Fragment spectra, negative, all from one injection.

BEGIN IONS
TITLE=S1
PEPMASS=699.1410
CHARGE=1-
610.1486 14
609.1458 100 C27H29O16- (C2H2O4 lost)
301.0344 30
300.0273 72 C15H8O7-•
272.0295 4
271.0247 35
255.0298 17
243.0295 6 C13H7O5-
178.9988 5
151.0036 8
88.9880 8 C2HO4-
END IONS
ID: Ion C29H31O20-, likely [M+HCOO]- of C28H30O18; structure open. Likely class: Flavonoids. Estimated probability 0.92. Energy setting: 27.5.

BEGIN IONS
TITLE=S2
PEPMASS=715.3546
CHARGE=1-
671.3639 13
630.3604 14
629.3541 82 C32H53O12- (C3H2O3 lost)
612.3469 16
611.3431 100
116.9286 25
113.0246 24 C5H5O3-
101.0245 31 C4H5O3-
89.0244 21 C3H5O3-
85.0295 27 C4H5O2-
73.0294 11 C3H5O2-
71.0138 54 C3H3O2-
61.9884 8
59.0138 95 C2H3O2-
END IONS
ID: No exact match. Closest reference: a known compound, C=C1C(OC2OC(CO)C(O)C(O)C2O)CC2C(C)(C)C(O)CCC2(C)C1CCC(C)=CCOC(=O)CC(=O)O ([M-H]- 569.2967), shifted by +146.0579 (+C6H10O4). 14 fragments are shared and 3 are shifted. So [M-H]- of C35H56O15. The formula is firmer than the structure. Energy setting: 27.5.

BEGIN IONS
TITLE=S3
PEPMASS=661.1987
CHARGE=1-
337.0564 30 C15H13O9-
323.1346 6 C13H23O9-
293.0667 32 C14H13O7-
191.0198 7 C6H7O7-
173.0092 6 C6H5O6-
163.0401 10 C9H7O3-
147.0299 43 C5H7O5-
145.0296 34 C9H5O2-
129.0195 9 C5H5O4-
119.0503 8 C8H7O-
117.0346 7 C8H5O-
85.0295 100 C4H5O2-
71.0138 5 C3H3O2-
57.0345 10 C3H5O-
END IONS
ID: Tentative composition C28H37O18-. Estimated probability 0.65. Energy setting: 27.5.

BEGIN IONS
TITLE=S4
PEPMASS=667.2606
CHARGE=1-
281.0666 28 C13H13O7-
193.0504 29 C10H9O4-
175.0399 12 C10H7O3-
160.0166 9
134.0374 15 C8H6O2-•
105.0193 100 C3H5O4-
72.9931 5 C2HO3-
END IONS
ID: Ion formula C32H43O15-; adduct and structure open. Estimated probability 0.94. Energy setting: 27.5.

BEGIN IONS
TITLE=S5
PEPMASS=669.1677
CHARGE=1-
88.9881 100 C2HO4-
60.9931 16 CHO3-
END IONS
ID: Ion formula C29H33O18-; adduct and structure open. Estimated probability 0.99. Energy setting: 27.5.

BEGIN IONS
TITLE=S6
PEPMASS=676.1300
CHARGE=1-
676.1293 18 C25H30N3O17S- (precursor)
466.0924 38 C19H20N3O9S-
272.0887 61 C10H14N3O6-
254.0785 9 C10H12N3O5-
211.0070 25 C9H7O4S-
209.0302 100 C6H9O8-
192.9963 27 C9H5O3S-
191.0198 37 C6H7O7-
167.0172 69 C8H7O2S-
143.0462 20 C5H7N2O3-
128.0354 18 C5H6NO3-
85.0295 84 C4H5O2-
71.0138 15 C3H3O2-
57.0345 12 C3H5O-
END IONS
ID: Ion formula C25H30N3O17S-; adduct and structure open. Likely class: Carboxylic acids and derivatives. Estimated probability 0.99. Energy setting: 27.5.

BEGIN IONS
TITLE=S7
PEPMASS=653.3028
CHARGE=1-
116.9287 4
88.9881 100 C2HO4-
60.9931 15 CHO3-
END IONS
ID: Tentative composition C29H49O16-. Estimated probability 0.54. Energy setting: 27.5.

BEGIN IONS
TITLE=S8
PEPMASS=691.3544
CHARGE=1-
415.1456 24 C15H27O13-
397.1349 24 C15H25O12-
294.2156 10
293.2122 100 C18H29O3-
275.2014 5 C18H27O2-
223.1338 6 C13H19O3-
195.1390 7 C12H19O2-
113.0245 5 C5H5O3-
101.0245 9 C4H5O3-
89.0245 11 C3H5O3-
71.0138 12 C3H3O2-
59.0138 16 C2H3O2-
END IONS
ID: Tentative composition C33H55O15-. Estimated probability 0.80. Energy setting: 27.5.

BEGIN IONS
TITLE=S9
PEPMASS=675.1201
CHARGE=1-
337.0564 24 C15H13O9-
191.0195 4 C6H7O7-
173.0090 17 C6H5O6-
163.0399 8 C9H7O3-
129.0194 37 C5H5O4-
119.0502 9 C8H7O-
85.0295 100 C4H5O2-
57.0345 13 C3H5O-
END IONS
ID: Tentative composition C30H27O18-. Estimated probability 0.51. Energy setting: 27.5.

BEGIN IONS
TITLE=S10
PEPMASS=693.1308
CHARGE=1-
355.0669 22 C15H15O10-
209.0302 88 C6H9O8-
191.0197 53 C6H7O7-
147.0300 14 C5H7O5-
133.0142 4 C4H5O5-
129.0195 10 C5H5O4-
85.0295 100 C4H5O2-
71.0138 7 C3H3O2-
59.0137 7 C2H3O2-
57.0345 11 C3H5O-
END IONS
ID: Tentative composition C30H29O19-. Estimated probability 0.83. Energy setting: 27.5.

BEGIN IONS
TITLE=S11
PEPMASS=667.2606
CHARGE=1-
281.0666 28 C13H13O7-
193.0504 29 C10H9O4-
175.0399 12 C10H7O3-
160.0166 9
134.0374 15 C8H6O2-•
105.0193 100 C3H5O4-
72.9931 5 C2HO3-
END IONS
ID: Ion formula C32H43O15-; adduct and structure open. Estimated probability 0.94. Energy setting: 27.5.

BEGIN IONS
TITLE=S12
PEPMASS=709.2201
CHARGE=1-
385.0774 9 C16H17O11-
353.0515 7 C15H13O10-
323.1346 19 C13H23O9-
223.0458 74 C7H11O8-
209.0302 7 C6H9O8-
191.0196 70 C6H7O7-
173.0090 9 C6H5O6-
129.0195 9 C5H5O4-
111.0088 12 C5H3O3-
85.0295 100 C4H5O2-
83.0138 11 C4H3O2-
71.0138 12 C3H3O2-
59.0138 13 C2H3O2-
57.0345 10 C3H5O-
END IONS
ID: Tentative composition C29H41O20-. Estimated probability 0.83. Energy setting: 27.5.

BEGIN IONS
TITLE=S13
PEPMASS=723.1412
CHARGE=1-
337.0562 26 C15H13O9-
293.0666 27 C14H13O7-
223.0457 16 C7H11O8-
191.0195 23 C6H7O7-
173.0090 5 C6H5O6-
163.0400 8 C9H7O3-
147.0299 37 C5H7O5-
145.0295 27 C9H5O2-
129.0195 10 C5H5O4-
119.0502 6 C8H7O-
111.0087 5 C5H3O3-
85.0295 100 C4H5O2-
71.0137 5 C3H3O2-
57.0345 11 C3H5O-
END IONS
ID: Tentative composition C31H31O20-. Estimated probability 0.85. Energy setting: 27.5.

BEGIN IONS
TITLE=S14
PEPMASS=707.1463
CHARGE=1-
369.0824 15 C16H17O10-
224.0493 4
223.0458 100 C7H11O8-
205.0353 30 C7H9O7-
191.0198 5 C6H7O7-
147.0301 8 C5H7O5-
145.0295 5 C9H5O2-
129.0194 19 C5H5O4-
111.0088 23 C5H3O3-
101.0243 4 C4H5O3-
85.0295 63 C4H5O2-
83.0139 5 C4H3O2-
71.0138 5 C3H3O2-
57.0345 9 C3H5O-
END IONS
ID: Best formula C31H32O19 as [M-H]-; not identified further. Energy setting: 27.5.

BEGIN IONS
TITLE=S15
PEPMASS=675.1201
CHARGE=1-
337.0565 15 C15H13O9-
293.0668 10 C14H13O7-
191.0197 96 C6H7O7-
147.0299 21 C5H7O5-
145.0295 14 C9H5O2-
129.0193 4 C5H5O4-
85.0295 100 C4H5O2-
57.0345 11 C3H5O-
END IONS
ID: Tentative composition C30H27O18-. Estimated probability 0.51. Energy setting: 27.5.

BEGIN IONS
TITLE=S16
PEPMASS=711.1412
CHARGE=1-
355.0671 24 C15H15O10-
209.0303 38 C6H9O8-
191.0197 52 C6H7O7-
147.0300 11 C5H7O5-
129.0195 6 C5H5O4-
85.0295 100 C4H5O2-
59.0138 7 C2H3O2-
57.0345 13 C3H5O-
END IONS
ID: Ion formula C30H31O20-; adduct and structure open. Estimated probability 1.00. Energy setting: 27.5.

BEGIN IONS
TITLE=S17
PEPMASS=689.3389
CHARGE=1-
689.3391 100 C33H53O15- (precursor)
627.2452 13
291.1963 20 C18H27O3-
243.1236 21 C12H19O5-
225.1134 32 C12H17O4-
209.1183 34 C12H17O3-
207.1023 22 C12H15O3-
199.1337 10 C11H19O3-
181.1235 18 C11H17O2-
163.1129 13 C11H15O-
126.9051 25
125.0974 9 C8H13O-
99.0088 16 C4H3O3-
59.0138 12 C2H3O2-
END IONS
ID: Ion formula C33H53O15-; adduct and structure open. Estimated probability 0.95. Energy setting: 27.5.

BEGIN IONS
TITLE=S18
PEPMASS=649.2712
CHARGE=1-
88.9880 100 C2HO4-
60.9930 16 CHO3-
END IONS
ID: The ion is best explained as C29H45O16-. Energy setting: 27.5.

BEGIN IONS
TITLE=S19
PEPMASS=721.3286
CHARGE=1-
721.3286 17 C33H53O17- (precursor)
704.3210 17
703.3177 70 C33H51O16- (H2O lost)
415.1457 25 C15H27O13-
397.1352 28 C15H25O12-
323.1865 27 C18H27O5-
305.1758 95 C18H25O4-
287.1657 12 C18H23O3-
209.1182 100 C12H17O3-
197.1184 14 C11H17O3-
101.0244 15 C4H5O3-
89.0244 19 C3H5O3-
71.0138 22 C3H3O2-
59.0138 28 C2H3O2-
END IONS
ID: Ion formula C33H53O17-; adduct and structure open. Estimated probability 0.98. Energy setting: 27.5.

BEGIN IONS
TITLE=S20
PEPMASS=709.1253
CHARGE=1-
355.0670 32 C15H15O10-
209.0302 99 C6H9O8-
191.0197 68 C6H7O7-
147.0301 12 C5H7O5-
129.0194 8 C5H5O4-
111.0088 4 C5H3O3-
85.0295 100 C4H5O2-
71.0138 6 C3H3O2-
59.0138 6 C2H3O2-
57.0345 14 C3H5O-
END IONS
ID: Tentative composition C30H29O20-. Estimated probability 0.52. Energy setting: 27.5.

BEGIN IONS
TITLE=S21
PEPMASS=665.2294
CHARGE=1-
324.1380 7
323.1345 100 C13H23O9-
179.0349 6 C9H7O4-
135.0452 6 C8H7O2-
119.0350 9 C4H7O4-
113.0244 8 C5H5O3-
101.0244 15 C4H5O3-
89.0244 23 C3H5O3-
85.0294 6 C4H5O2-
71.0138 19 C3H3O2-
59.0138 29 C2H3O2-
END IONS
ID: Level 4: C28H42O18 | [M-H]-. Energy setting: 27.5.

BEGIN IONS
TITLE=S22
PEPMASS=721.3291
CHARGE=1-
721.3301 15 C33H53O17- (precursor)
704.3217 15
703.3178 72 C33H51O16- (H2O lost)
415.1458 22 C15H27O13-
397.1351 27 C15H25O12-
323.1861 28 C18H27O5-
305.1757 91 C18H25O4-
287.1653 13 C18H23O3-
209.1182 100 C12H17O3-
197.1182 14 C11H17O3-
101.0244 13 C4H5O3-
89.0245 17 C3H5O3-
71.0138 20 C3H3O2-
59.0138 24 C2H3O2-
END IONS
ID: Ion formula C33H53O17-; adduct and structure open. Estimated probability 0.98. Energy setting: 27.5.

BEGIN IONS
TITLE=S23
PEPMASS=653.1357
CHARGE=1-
355.0670 22 C15H15O10-
209.0302 42 C6H9O8-
191.0197 58 C6H7O7-
147.0300 15 C5H7O5-
135.0296 5 C4H7O5-
129.0194 9 C5H5O4-
85.0295 100 C4H5O2-
71.0137 6 C3H3O2-
59.0137 8 C2H3O2-
57.0345 13 C3H5O-
END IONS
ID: Tentative composition C28H29O18-. Estimated probability 0.79. Energy setting: 27.5.

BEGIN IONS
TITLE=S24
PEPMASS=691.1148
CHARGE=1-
353.0511 38
335.0409 7 C15H11O9-
191.0196 64 C6H7O7-
179.0348 12 C9H7O4-
173.0092 25 C6H5O6-
161.0243 17 C9H5O3-
147.0299 31 C5H7O5-
145.0295 14 C9H5O2-
135.0452 15 C8H7O2-
133.0296 4 C8H5O2-
129.0194 29 C5H5O4-
85.0295 100 C4H5O2-
57.0345 14 C3H5O-
END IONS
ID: Ion C30H27O19-, likely [M-H]- of C30H28O19; structure open. Likely class: Organooxygen compounds. Estimated probability 0.90. Energy setting: 27.5.

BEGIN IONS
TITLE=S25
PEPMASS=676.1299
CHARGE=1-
676.1277 10 C25H30N3O17S- (precursor)
466.0920 24
272.0887 46 C10H14N3O6-
211.0067 20 C9H7O4S-
209.0301 100 C6H9O8-
192.9963 23 C9H5O3S-
191.0197 22 C6H7O7-
167.0171 53 C8H7O2S-
143.0461 16 C5H7N2O3-
128.0356 14 C5H6NO3-
85.0295 83 C4H5O2-
71.0138 16 C3H3O2-
59.0138 8 C2H3O2-
57.0345 8 C3H5O-
END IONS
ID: Ion formula C25H30N3O17S-; adduct and structure open. Likely class: Carboxylic acids and derivatives. Estimated probability 0.99. Energy setting: 27.5.

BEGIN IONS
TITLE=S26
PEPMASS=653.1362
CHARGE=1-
385.0764 10
353.0523 8 C15H13O10-
267.0511 26 C12H11O7-
223.0458 88 C7H11O8-
191.0197 83 C6H7O7-
179.0346 8 C9H7O4-
173.0088 10 C6H5O6-
161.0244 31 C9H5O3-
135.0452 9 C8H7O2-
111.0090 12 C5H3O3-
105.0194 67 C3H5O4-
85.0295 100 C4H5O2-
83.0139 13 C4H3O2-
57.0345 10 C3H5O-
END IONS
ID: Tentative composition C28H29O18-. Estimated probability 0.80. Energy setting: 27.5.

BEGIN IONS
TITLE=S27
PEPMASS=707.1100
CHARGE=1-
353.0511 15 C15H13O10-
191.0197 100 C6H7O7-
85.0295 80 C4H5O2-
57.0345 10 C3H5O-
END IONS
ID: Level 4: C30H28O20 | [M-H]-. Energy setting: 27.5.

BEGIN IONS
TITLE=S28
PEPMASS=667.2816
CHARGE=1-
88.9881 100 C2HO4-
60.9931 14 CHO3-
END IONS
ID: The ion is best explained as C29H47O17-. Energy setting: 27.5.

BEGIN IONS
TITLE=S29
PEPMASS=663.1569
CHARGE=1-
337.0563 21 C15H13O9-
173.0091 17 C6H5O6-
163.0400 11 C9H7O3-
129.0194 40 C5H5O4-
119.0503 11 C8H7O-
85.0295 100 C4H5O2-
57.0345 14 C3H5O-
END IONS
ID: Tentative composition C30H31O17-. Estimated probability 0.61. Energy setting: 27.5.

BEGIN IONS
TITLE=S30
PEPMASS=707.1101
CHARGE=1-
354.0560 6
353.0511 63 C15H13O10-
335.0408 14 C15H11O9-
191.0198 7 C6H7O7-
179.0349 13 C9H7O4-
173.0090 38 C6H5O6-
161.0244 23 C9H5O3-
147.0299 44 C5H7O5-
135.0451 19 C8H7O2-
133.0298 5 C8H5O2-
129.0194 53 C5H5O4-
96.9601 18
85.0295 100 C4H5O2-
57.0345 14 C3H5O-
END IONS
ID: Ion C30H27O20-. It halves on fragmentation, so it may be [2M-H]- of C15H14O10. Energy setting: 27.5.

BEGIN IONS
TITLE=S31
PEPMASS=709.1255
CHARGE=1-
355.0669 30 C15H15O10-
209.0303 100 C6H9O8-
192.0232 4
191.0198 60 C6H7O7-
147.0300 11 C5H7O5-
129.0194 8 C5H5O4-
85.0295 99 C4H5O2-
71.0138 6 C3H3O2-
59.0138 6 C2H3O2-
57.0345 11 C3H5O-
END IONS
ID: Tentative composition C30H29O20-. Estimated probability 0.52. Energy setting: 27.5.

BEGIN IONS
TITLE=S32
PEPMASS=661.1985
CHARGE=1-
337.0562 27 C15H13O9-
323.1348 5 C13H23O9-
293.0667 32 C14H13O7-
191.0197 6 C6H7O7-
163.0401 9 C9H7O3-
147.0299 44 C5H7O5-
145.0295 35 C9H5O2-
129.0195 8 C5H5O4-
119.0502 7 C8H7O-
117.0346 5 C8H5O-
85.0295 100 C4H5O2-
71.0138 4 C3H3O2-
59.0138 4 C2H3O2-
57.0345 10 C3H5O-
END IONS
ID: Tentative composition C28H37O18-. Estimated probability 0.65. Energy setting: 27.5.

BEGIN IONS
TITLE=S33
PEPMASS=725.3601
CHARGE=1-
725.3602 7 C33H57O17- (precursor)
415.1457 27 C15H27O13-
328.2208 10
327.2174 100 C18H31O5-
229.1443 11 C12H21O4-
211.1339 15 C12H19O3-
171.1026 17 C9H15O3-
101.0244 5 C4H5O3-
89.0245 7 C3H5O3-
85.0295 8 C4H5O2-
71.0138 7 C3H3O2-
59.0138 9 C2H3O2-
END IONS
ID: Tentative composition C33H57O17-. Estimated probability 0.56. Energy setting: 27.5.

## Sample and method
Study organism: Begonia cucullata
MS platform: Q Exactive
Project: Reference metabolome of Begonia cucullata, several tissues, redundant spectra removed
